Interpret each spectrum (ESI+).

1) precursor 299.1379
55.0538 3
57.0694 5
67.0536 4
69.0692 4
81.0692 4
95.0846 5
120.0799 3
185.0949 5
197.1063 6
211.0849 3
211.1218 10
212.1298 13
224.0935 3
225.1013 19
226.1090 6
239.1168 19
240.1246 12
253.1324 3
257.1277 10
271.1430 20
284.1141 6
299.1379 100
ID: Composition C17H19N2O3+; not identified further. RT 755 s.
Fragment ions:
m/z 55.0538 C4H7+
m/z 57.0694 C4H9+
m/z 67.0536 C5H7+
m/z 69.0692 C5H9+
m/z 81.0692 C6H9+
m/z 95.0846 C7H11+
m/z 120.0799 C8H10N+
m/z 185.0949 C13H13O+
m/z 197.1063 C13H13N2+
m/z 211.0849 C13H11N2O+ (C4H8O2 lost)
m/z 211.1218 C14H15N2+ (C3H4O3 lost)
m/z 212.1298 C14H16N2+•
m/z 224.0935 C14H12N2O+•
m/z 225.1013 C14H13N2O+ (C3H6O2 lost)
m/z 226.1090 C14H14N2O+•
m/z 239.1168 C15H15N2O+ (C2H4O2 lost)
m/z 240.1246 C15H16N2O+•
m/z 253.1324 C16H17N2O+ (CH2O2 lost)
m/z 271.1430 C16H19N2O2+ (CO lost)
m/z 284.1141 C16H16N2O3+•
m/z 299.1379 C17H19N2O3+ (precursor)

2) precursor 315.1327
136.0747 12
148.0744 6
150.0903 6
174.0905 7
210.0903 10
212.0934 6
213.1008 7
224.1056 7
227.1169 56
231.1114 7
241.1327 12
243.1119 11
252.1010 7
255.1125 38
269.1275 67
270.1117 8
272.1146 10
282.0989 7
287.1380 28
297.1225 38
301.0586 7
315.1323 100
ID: Ion C17H19N2O4+, likely [M+H]+ of C17H18N2O4; structure open. RT 750 s.
Fragment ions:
m/z 136.0747 C8H10NO+
m/z 148.0744 C9H10NO+
m/z 150.0903 C9H12NO+
m/z 174.0905 C11H12NO+
m/z 210.0903 C14H12NO+
m/z 213.1008 C13H13N2O+
m/z 224.1056 C15H14NO+ (C2H5NO3 lost)
m/z 227.1169 C14H15N2O+ (C3H4O3 lost)
m/z 231.1114 C13H15N2O2+ (C4H4O2 lost)
m/z 241.1327 C15H17N2O+ (C2H2O3 lost)
m/z 243.1119 C14H15N2O2+ (C3H4O2 lost)
m/z 252.1010 C16H14NO2+ (CH5NO2 lost)
m/z 269.1275 C16H17N2O2+ (CH2O2 lost)
m/z 272.1146 C15H16N2O3+•
m/z 282.0989 C16H14N2O3+•
m/z 287.1380 C16H19N2O3+ (CO lost)
m/z 315.1323 C17H19N2O4+ (precursor)
Structure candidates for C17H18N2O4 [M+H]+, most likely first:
C=CC1=C(C)C(=O)NC1=Cc1[nH]c(C=O)c(CCC(=O)O)c1C: 0.18
C=CC1=C(C)C(=Cc2[nH]c(C=O)c(CCC(=O)O)c2C)NC1=O: 0.09
none of these: 0.73

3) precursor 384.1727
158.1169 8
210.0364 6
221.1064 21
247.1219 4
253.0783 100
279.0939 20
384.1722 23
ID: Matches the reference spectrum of Quetiapine. Formula C21H25N3O2S, ion [M+H]+, structure OCCOCCN1CCN(C2=Nc3ccccc3Sc3ccccc32)CC1. Class: Benzothiazepines. RT 731 s.
Fragment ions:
m/z 158.1169 C8H16NO2+
m/z 210.0364 C13H8NS+
m/z 221.1064 C15H13N2+
m/z 247.1219 C17H15N2+
m/z 253.0783 C15H13N2S+
m/z 279.0939 C17H15N2S+
m/z 384.1722 C21H26N3O2S+ (precursor)

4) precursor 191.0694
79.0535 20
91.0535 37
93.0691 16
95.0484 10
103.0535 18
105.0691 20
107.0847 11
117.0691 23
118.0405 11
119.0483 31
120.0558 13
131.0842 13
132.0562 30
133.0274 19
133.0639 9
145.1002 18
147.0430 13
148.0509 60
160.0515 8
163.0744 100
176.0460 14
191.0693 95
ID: Composition C11H11O3+; not identified further. Likely class: Cinnamic acids and derivatives. RT 729 s.
Fragment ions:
m/z 79.0535 C6H7+
m/z 91.0535 C7H7+
m/z 93.0691 C7H9+ (C4H2O3 lost)
m/z 95.0484 C6H7O+ (C5H4O2 lost)
m/z 103.0535 C8H7+ (C3H4O3 lost)
m/z 105.0691 C8H9+ (C3H2O3 lost)
m/z 107.0847 C8H11+ (C3O3 lost)
m/z 117.0691 C9H9+ (C2H2O3 lost)
m/z 118.0405 C8H6O+•
m/z 119.0483 C8H7O+ (C3H4O2 lost)
m/z 120.0558 C8H8O+•
m/z 132.0562 C9H8O+•
m/z 133.0274 C8H5O2+ (C3H6O lost)
m/z 133.0639 C9H9O+ (C2H2O2 lost)
m/z 147.0430 C9H7O2+ (C2H4O lost)
m/z 148.0509 C9H8O2+•
m/z 163.0744 C10H11O2+ (CO lost)
m/z 176.0460 C10H8O3+•
m/z 191.0693 C11H11O3+ (precursor)

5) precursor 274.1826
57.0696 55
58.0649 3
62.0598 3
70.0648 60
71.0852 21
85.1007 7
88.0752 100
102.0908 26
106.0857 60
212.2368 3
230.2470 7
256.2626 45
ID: Best formula C14H27NO2S as [M+H]+; not identified further. RT 742 s.
Fragment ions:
m/z 57.0696 C4H9+
m/z 70.0648 C4H8N+
m/z 71.0852 C5H11+
m/z 85.1007 C6H13+
m/z 88.0752 C4H10NO+
m/z 102.0908 C5H12NO+
m/z 106.0857 C4H12NO2+

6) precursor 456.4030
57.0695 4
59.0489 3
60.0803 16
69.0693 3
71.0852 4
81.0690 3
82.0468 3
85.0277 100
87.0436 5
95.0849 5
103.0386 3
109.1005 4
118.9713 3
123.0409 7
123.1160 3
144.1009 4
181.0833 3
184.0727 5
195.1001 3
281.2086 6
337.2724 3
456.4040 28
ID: Composition C27H54NO4+; not identified further. Likely class: Fatty Acyls. RT 753 s.
Fragment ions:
m/z 60.0803 C3H10N+
m/z 85.0277 C4H5O2+
m/z 87.0436 C4H7O2+
m/z 95.0849 C7H11+
m/z 456.4040 C27H54NO4+ (precursor)

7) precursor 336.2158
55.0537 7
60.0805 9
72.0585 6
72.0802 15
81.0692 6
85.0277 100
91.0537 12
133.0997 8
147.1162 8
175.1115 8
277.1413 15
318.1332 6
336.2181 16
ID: Composition C19H30NO4+; not identified further. Likely class: Fatty Acyls. RT 738 s.
Fragment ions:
m/z 55.0537 C4H7+
m/z 60.0805 C3H10N+
m/z 72.0802 C4H10N+
m/z 81.0692 C6H9+
m/z 85.0277 C4H5O2+
m/z 91.0537 C7H7+
m/z 133.0997 C10H13+
m/z 147.1162 C11H15+
m/z 175.1115 C12H15O+
m/z 277.1413 C16H21O4+ (C3H9N lost)
m/z 336.2181 C19H30NO4+ (precursor)

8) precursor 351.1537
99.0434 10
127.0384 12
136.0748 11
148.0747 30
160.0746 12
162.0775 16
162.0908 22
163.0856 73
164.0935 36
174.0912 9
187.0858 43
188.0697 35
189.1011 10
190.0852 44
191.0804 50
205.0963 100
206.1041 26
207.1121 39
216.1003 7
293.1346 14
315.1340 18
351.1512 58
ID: Tentative composition C17H23N2O6+. This ion alone may not settle the call. RT 732 s.
Fragment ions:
m/z 99.0434 C5H7O2+
m/z 127.0384 C6H7O3+
m/z 136.0748 C8H10NO+
m/z 148.0747 C9H10NO+
m/z 160.0746 C10H10NO+
m/z 162.0775 C9H10N2O+•
m/z 162.0908 C10H12NO+
m/z 163.0856 C9H11N2O+
m/z 164.0935 C9H12N2O+•
m/z 187.0858 C11H11N2O+
m/z 188.0697 C11H10NO2+
m/z 189.1011 C11H13N2O+
m/z 190.0852 C11H12NO2+
m/z 191.0804 C10H11N2O2+
m/z 205.0963 C11H13N2O2+
m/z 206.1041 C11H14N2O2+•
m/z 207.1121 C11H15N2O2+
m/z 216.1003 C13H14NO2+
m/z 351.1512 C17H23N2O6+ (precursor)

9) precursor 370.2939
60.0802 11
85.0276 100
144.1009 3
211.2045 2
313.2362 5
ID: Composition C21H40NO4+; not identified further. Likely class: Fatty Acyls. RT 746 s.
Fragment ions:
m/z 60.0802 C3H10N+
m/z 85.0276 C4H5O2+
m/z 313.2362 C18H33O4+ (C3H7N lost)

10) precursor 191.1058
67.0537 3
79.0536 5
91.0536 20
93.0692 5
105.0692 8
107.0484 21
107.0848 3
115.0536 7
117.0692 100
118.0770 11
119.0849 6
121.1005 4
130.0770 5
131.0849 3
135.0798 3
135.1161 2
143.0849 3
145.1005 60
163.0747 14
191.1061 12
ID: Composition C12H15O2+; not identified further. Possibly formed in the source. RT 744 s.
Fragment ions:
m/z 79.0536 C6H7+
m/z 91.0536 C7H7+
m/z 93.0692 C7H9+ (C5H6O2 lost)
m/z 105.0692 C8H9+ (C4H6O2 lost)
m/z 107.0484 C7H7O+ (C5H8O lost)
m/z 115.0536 C9H7+ (C3H8O2 lost)
m/z 117.0692 C9H9+ (C3H6O2 lost)
m/z 118.0770 C9H10+•
m/z 119.0849 C9H11+ (C3H4O2 lost)
m/z 145.1005 C11H13+ (CH2O2 lost)
m/z 163.0747 C10H11O2+ (C2H4 lost)
m/z 191.1061 C12H15O2+ (precursor)

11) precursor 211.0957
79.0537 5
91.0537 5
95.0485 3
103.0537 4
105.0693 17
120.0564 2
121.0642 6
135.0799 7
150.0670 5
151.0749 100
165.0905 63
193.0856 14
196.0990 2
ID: Ion C11H15O4+, likely [M+H]+ of C11H14O4; structure open. Likely class: Phenylpropanoic acids. RT 742 s.
Fragment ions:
m/z 79.0537 C6H7+
m/z 91.0537 C7H7+
m/z 105.0693 C8H9+
m/z 121.0642 C8H9O+ (C3H6O3 lost)
m/z 135.0799 C9H11O+ (C2H4O3 lost)
m/z 151.0749 C9H11O2+ (C2H4O2 lost)
m/z 165.0905 C10H13O2+ (CH2O2 lost)
m/z 193.0856 C11H13O3+ (H2O lost)
Structure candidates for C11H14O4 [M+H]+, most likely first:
3-(3,5-dimethoxyphenyl)propanoic acid, COc1cc(CCC(=O)O)cc(OC)c1: 0.38
none of these: 0.62

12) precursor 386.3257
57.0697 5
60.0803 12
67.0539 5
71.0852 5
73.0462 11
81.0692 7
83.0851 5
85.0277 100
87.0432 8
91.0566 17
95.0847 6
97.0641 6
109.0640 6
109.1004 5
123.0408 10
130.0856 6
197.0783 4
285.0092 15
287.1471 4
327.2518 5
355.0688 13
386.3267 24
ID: [M+H]+ of CAR 15:0, C22H43NO4 (rule-based lipid annotation). RT 747 s.
Fragment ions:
m/z 57.0697 C4H9+
m/z 60.0803 C3H10N+
m/z 67.0539 C5H7+
m/z 71.0852 C5H11+
m/z 81.0692 C6H9+
m/z 83.0851 C6H11+
m/z 85.0277 C4H5O2+
m/z 87.0432 C4H7O2+
m/z 95.0847 C7H11+
m/z 97.0641 C6H9O+
m/z 109.0640 C7H9O+
m/z 109.1004 C8H13+
m/z 130.0856 C6H12NO2+
m/z 327.2518 C19H35O4+ (C3H9N lost)
m/z 386.3267 C22H44NO4+ (precursor)

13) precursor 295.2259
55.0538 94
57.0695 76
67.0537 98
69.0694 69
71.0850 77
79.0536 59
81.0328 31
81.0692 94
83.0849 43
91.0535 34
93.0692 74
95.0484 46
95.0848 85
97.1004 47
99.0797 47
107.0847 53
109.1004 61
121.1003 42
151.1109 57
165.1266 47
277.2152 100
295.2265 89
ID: Composition C18H31O3+; not identified further. RT 754 s.
Fragment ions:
m/z 55.0538 C4H7+
m/z 57.0695 C4H9+
m/z 67.0537 C5H7+
m/z 69.0694 C5H9+
m/z 71.0850 C5H11+
m/z 79.0536 C6H7+
m/z 81.0328 C5H5O+
m/z 81.0692 C6H9+
m/z 83.0849 C6H11+
m/z 91.0535 C7H7+
m/z 93.0692 C7H9+
m/z 95.0484 C6H7O+
m/z 95.0848 C7H11+
m/z 97.1004 C7H13+
m/z 99.0797 C6H11O+
m/z 107.0847 C8H11+
m/z 109.1004 C8H13+
m/z 121.1003 C9H13+
m/z 151.1109 C10H15O+
m/z 165.1266 C11H17O+
m/z 277.2152 C18H29O2+ (H2O lost)
m/z 295.2265 C18H31O3+ (precursor)

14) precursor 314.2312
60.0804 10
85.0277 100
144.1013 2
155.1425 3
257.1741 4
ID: Composition C17H32NO4+; not identified further. Likely class: Fatty Acyls. RT 741 s.
Fragment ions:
m/z 60.0804 C3H10N+
m/z 85.0277 C4H5O2+

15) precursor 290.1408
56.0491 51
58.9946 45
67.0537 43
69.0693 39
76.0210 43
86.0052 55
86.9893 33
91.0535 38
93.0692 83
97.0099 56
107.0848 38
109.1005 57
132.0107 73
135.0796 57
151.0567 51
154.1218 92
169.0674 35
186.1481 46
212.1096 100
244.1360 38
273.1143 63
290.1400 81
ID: Ion C13H24NO4S+, likely [M+H]+ of C13H23NO4S; structure open. Likely class: Carboxylic acids and derivatives. RT 740 s.
Fragment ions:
m/z 56.0491 C3H6N+
m/z 58.9946 C2H3S+
m/z 67.0537 C5H7+
m/z 69.0693 C5H9+
m/z 76.0210 C2H6NS+
m/z 86.0052 C3H4NS+
m/z 86.9893 C3H3OS+
m/z 91.0535 C7H7+
m/z 93.0692 C7H9+
m/z 97.0099 C5H5S+
m/z 107.0848 C8H11+
m/z 109.1005 C8H13+
m/z 132.0107 C4H6NO2S+
m/z 135.0796 C9H11O+
m/z 151.0567 C9H11S+
m/z 154.1218 C9H16NO+
m/z 169.0674 C9H13OS+
m/z 186.1481 C10H20NO2+
m/z 212.1096 C11H18NOS+ (C2H6O3 lost)
m/z 273.1143 C13H21O4S+ (NH3 lost)
m/z 290.1400 C13H24NO4S+ (precursor)
Structure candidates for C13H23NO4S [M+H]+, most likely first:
COC(=O)CCCCCCCC1NC(C(=O)O)CS1 (in silico): 0.19
none of these: 0.81

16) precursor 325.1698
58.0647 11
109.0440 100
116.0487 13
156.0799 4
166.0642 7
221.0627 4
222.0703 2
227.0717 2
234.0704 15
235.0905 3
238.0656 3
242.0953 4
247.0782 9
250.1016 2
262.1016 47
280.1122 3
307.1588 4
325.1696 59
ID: Level 2: Citalopram | C20H21FN2O | [M+H]+ | CN(C)CCCC1(c2ccc(F)cc2)OCc2cc(C#N)ccc21. Compound class: Benzenoids > Benzene and substituted derivatives. RT 727 s.
Fragment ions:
m/z 58.0647 C3H8N+ dimethyliminium
m/z 109.0440 C7H6F+ fluorobenzyl
m/z 116.0487 C8H6N+
m/z 222.0703 C15H9FN+
m/z 235.0905 C17H12F+ (C3H10N2O lost)
m/z 238.0656 C15H9FNO+ (C5H13N lost)
m/z 242.0953 C15H13FNO+ (C5H9N lost)
m/z 250.1016 C17H13FN+ (C3H9NO lost)
m/z 262.1016 C18H13FN+ (C2H9NO lost)
m/z 280.1122 C18H15FNO+ (C2H7N lost)
m/z 307.1588 C20H20FN2+ (H2O lost)
m/z 325.1696 C20H22FN2O+ (precursor)

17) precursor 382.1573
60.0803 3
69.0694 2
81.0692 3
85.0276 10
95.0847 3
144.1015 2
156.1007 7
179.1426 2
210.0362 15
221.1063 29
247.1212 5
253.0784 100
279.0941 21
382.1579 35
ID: Ion C21H24N3O2S+, likely [M+H]+ of C21H23N3O2S; structure open. Likely class: Benzothiazepines. RT 741 s.
Fragment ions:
m/z 85.0276 C4H5O2+
m/z 156.1007 C8H14NO2+
m/z 210.0362 C13H8NS+
m/z 221.1063 C15H13N2+
m/z 247.1212 C17H15N2+
m/z 253.0784 C15H13N2S+
m/z 279.0941 C17H15N2S+
m/z 382.1579 C21H24N3O2S+ (precursor)

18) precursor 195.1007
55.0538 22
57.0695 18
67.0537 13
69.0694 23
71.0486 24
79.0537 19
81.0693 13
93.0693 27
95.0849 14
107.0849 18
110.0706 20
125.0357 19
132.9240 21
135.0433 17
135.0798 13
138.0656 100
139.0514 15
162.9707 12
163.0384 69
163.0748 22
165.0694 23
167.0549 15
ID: Composition C11H15O3+; not identified further. RT 753 s.
Fragment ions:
m/z 55.0538 C4H7+
m/z 57.0695 C4H9+
m/z 67.0537 C5H7+
m/z 69.0694 C5H9+
m/z 71.0486 C4H7O+
m/z 79.0537 C6H7+
m/z 81.0693 C6H9+
m/z 93.0693 C7H9+
m/z 95.0849 C7H11+
m/z 107.0849 C8H11+ (C3H4O3 lost)
m/z 135.0433 C8H7O2+ (C3H8O lost)
m/z 135.0798 C9H11O+ (C2H4O2 lost)
m/z 138.0656 C8H10O2+•
m/z 163.0748 C10H11O2+ (CH4O lost)

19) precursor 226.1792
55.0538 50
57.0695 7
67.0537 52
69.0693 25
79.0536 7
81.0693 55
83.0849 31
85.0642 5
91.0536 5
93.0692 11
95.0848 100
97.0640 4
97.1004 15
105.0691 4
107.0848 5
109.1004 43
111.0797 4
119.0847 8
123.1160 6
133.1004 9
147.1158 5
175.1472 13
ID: Composition C13H24NO2+; not identified further. RT 751 s.
Fragment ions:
m/z 55.0538 C4H7+
m/z 57.0695 C4H9+
m/z 67.0537 C5H7+
m/z 69.0693 C5H9+
m/z 79.0536 C6H7+
m/z 81.0693 C6H9+
m/z 83.0849 C6H11+
m/z 85.0642 C5H9O+
m/z 91.0536 C7H7+
m/z 93.0692 C7H9+
m/z 95.0848 C7H11+
m/z 97.0640 C6H9O+
m/z 97.1004 C7H13+
m/z 105.0691 C8H9+
m/z 107.0848 C8H11+
m/z 109.1004 C8H13+
m/z 119.0847 C9H11+
m/z 123.1160 C9H15+
m/z 133.1004 C10H13+ (C3H11NO2 lost)
m/z 147.1158 C11H15+ (C2H9NO2 lost)

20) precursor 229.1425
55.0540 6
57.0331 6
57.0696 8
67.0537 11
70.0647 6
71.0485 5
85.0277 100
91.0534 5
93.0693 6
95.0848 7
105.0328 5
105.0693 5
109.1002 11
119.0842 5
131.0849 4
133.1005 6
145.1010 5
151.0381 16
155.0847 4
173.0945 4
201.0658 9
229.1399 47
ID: Composition C12H21O4+; not identified further. RT 735 s.
Fragment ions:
m/z 55.0540 C4H7+
m/z 57.0331 C3H5O+
m/z 57.0696 C4H9+
m/z 67.0537 C5H7+
m/z 71.0485 C4H7O+
m/z 85.0277 C4H5O2+
m/z 91.0534 C7H7+
m/z 93.0693 C7H9+
m/z 95.0848 C7H11+
m/z 105.0328 C7H5O+
m/z 105.0693 C8H9+
m/z 109.1002 C8H13+
m/z 119.0842 C9H11+
m/z 131.0849 C10H11+ (C2H10O4 lost)
m/z 133.1005 C10H13+ (C2H8O4 lost)
m/z 145.1010 C11H13+ (CH8O4 lost)
m/z 229.1399 C12H21O4+ (precursor)

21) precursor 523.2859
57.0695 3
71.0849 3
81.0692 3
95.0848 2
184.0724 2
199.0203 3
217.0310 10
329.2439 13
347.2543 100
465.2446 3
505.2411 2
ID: Ion C26H44NaO9+, likely [M+Na]+ of C26H44O9; structure open. RT 753 s.
Fragment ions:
m/z 217.0310 C6H10NaO7+
m/z 329.2439 C20H34NaO2+
m/z 347.2543 C20H36NaO3+

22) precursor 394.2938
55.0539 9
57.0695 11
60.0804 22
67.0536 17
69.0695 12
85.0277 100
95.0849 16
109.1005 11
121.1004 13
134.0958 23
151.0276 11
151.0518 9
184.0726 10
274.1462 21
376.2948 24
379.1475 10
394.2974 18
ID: Composition C23H40NO4+; not identified further. Likely class: Fatty Acyls. RT 746 s.
Fragment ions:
m/z 55.0539 C4H7+
m/z 57.0695 C4H9+
m/z 60.0804 C3H10N+
m/z 67.0536 C5H7+
m/z 69.0695 C5H9+
m/z 85.0277 C4H5O2+
m/z 95.0849 C7H11+
m/z 109.1005 C8H13+
m/z 121.1004 C9H13+
m/z 134.0958 C9H12N+

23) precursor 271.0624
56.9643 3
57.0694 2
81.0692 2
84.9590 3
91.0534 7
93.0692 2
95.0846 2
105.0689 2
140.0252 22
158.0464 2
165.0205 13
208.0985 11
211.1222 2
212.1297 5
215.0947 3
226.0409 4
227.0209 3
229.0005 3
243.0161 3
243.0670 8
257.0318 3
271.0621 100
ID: Formula C15H11ClN2O, ion [M+H]+. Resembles Nordiazepam (O=C1CN=C(c2ccccc2)c2cc(Cl)ccc2N1) but not peak for peak; possibly an isomer. (Organoheterocyclic compounds / Benzodiazepines). RT 754 s.
Fragment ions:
m/z 91.0534 C7H7+
m/z 140.0252 C7H7ClN+
m/z 158.0464 C9H6N2O+•
m/z 165.0205 C8H6ClN2+
m/z 208.0985 C14H12N2+•
m/z 226.0409 C14H9ClN+ (CH3NO lost)
m/z 243.0670 C14H12ClN2+ (CO lost)
m/z 271.0621 C15H12ClN2O+ (precursor)

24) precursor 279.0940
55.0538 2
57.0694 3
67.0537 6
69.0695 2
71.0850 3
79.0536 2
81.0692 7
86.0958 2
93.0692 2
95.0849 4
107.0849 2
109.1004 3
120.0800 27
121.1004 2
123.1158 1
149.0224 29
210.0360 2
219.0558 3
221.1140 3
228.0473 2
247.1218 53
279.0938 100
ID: Composition C17H15N2S+; not identified further. This ion alone may not settle the call. RT 732 s.
Fragment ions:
m/z 55.0538 C4H7+
m/z 67.0537 C5H7+
m/z 79.0536 C6H7+
m/z 81.0692 C6H9+
m/z 93.0692 C7H9+
m/z 120.0800 C8H10N+
m/z 210.0360 C13H8NS+ (C4H7N lost)
m/z 247.1218 C17H15N2+ (S lost)
m/z 279.0938 C17H15N2S+ (precursor)

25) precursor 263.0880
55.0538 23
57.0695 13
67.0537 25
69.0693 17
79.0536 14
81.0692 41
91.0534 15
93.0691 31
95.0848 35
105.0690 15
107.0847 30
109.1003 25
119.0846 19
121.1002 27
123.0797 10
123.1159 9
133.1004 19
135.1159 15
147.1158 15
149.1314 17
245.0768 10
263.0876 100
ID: Ion C12H16NaO5+, likely [M+Na]+ of C12H16O5; structure open. RT 752 s.
Fragment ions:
m/z 55.0538 C4H7+
m/z 57.0695 C4H9+
m/z 67.0537 C5H7+
m/z 69.0693 C5H9+
m/z 79.0536 C6H7+
m/z 81.0692 C6H9+
m/z 91.0534 C7H7+
m/z 93.0691 C7H9+
m/z 95.0848 C7H11+
m/z 105.0690 C8H9+
m/z 107.0847 C8H11+
m/z 109.1003 C8H13+
m/z 119.0846 C9H11+
m/z 121.1002 C9H13+
m/z 123.0797 C8H11O+
m/z 123.1159 C9H15+
m/z 133.1004 C10H13+
m/z 135.1159 C10H15+
m/z 245.0768 C12H14NaO4+ (H2O lost)
m/z 263.0876 C12H16NaO5+ (precursor)
Structure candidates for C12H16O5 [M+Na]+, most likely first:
CMPF, CCCc1oc(CCC(=O)O)c(C(=O)O)c1C: 0.28
2-carboxyethyl-5-furanpentanoic acid, O=C(O)CCCCc1ccc(CCC(=O)O)o1: 0.08
CCCC1CC2=C(C(O)O1)C(O)C1OC1C2=O: 0.05
none of these: 0.59

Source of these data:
Sample origin: Homo sapiens
Acquired on: Orbitrap Fusion Lumos
Study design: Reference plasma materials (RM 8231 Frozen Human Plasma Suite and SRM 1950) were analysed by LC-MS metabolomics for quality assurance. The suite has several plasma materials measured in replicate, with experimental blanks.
Material: plasma (NIST SRM 1950)
Method: C18 HSS T3, positive mode
Extract: cold ethanol protein precipitation
Study: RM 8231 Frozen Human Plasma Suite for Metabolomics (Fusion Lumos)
